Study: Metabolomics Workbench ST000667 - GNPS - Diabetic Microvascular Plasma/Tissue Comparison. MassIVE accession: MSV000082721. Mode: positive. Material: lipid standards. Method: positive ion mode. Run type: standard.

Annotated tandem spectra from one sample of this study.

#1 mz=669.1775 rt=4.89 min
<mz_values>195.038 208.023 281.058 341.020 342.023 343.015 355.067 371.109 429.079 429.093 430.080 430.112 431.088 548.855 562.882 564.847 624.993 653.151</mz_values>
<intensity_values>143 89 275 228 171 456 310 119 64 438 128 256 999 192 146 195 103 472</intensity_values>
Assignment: No confident match or formula.

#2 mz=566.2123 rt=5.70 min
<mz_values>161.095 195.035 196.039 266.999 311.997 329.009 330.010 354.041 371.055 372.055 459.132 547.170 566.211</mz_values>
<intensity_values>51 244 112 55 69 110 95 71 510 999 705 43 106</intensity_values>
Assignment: Unassigned.

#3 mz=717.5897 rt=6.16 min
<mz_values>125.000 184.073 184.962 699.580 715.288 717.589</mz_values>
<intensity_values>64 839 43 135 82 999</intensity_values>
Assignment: [M+H]+ of SM 35:1;O2, C40H81N2O6P (rule-based lipid annotation). Sum composition; the individual chains are not resolved.
Peak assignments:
125.000 C2H6O4P+
184.073 C5H15NO4P+
699.580 C40H80N2O5P+ (loss of H2O)
717.589 C40H82N2O6P+ (precursor)

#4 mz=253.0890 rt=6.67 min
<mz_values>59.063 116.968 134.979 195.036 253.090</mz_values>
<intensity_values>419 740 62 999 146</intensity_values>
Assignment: Unknown.

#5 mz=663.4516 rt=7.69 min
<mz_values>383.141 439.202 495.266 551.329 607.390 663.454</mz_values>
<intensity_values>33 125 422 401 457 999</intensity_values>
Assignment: [M+H]+, C42H63O4P, CC(C)(C)c1ccc(OP(=O)(Oc2ccc(C(C)(C)C)cc2C(C)(C)C)Oc2ccc(C(C)(C)C)cc2C(C)(C)C)c(C(C)(C)C)c1, Tris(2,4-di-tert-butylphenyl)phosphate [level 2].
Peak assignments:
383.141 C22H24O4P+
439.202 C26H32O4P+
495.266 C30H40O4P+ (loss of C12H24)
551.329 C34H48O4P+ (loss of C8H16)
607.390 C38H56O4P+ (loss of C4H8)
663.454 C42H64O4P+ (precursor)

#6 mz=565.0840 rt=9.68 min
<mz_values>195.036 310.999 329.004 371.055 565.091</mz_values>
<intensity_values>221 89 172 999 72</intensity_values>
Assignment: Not annotated.
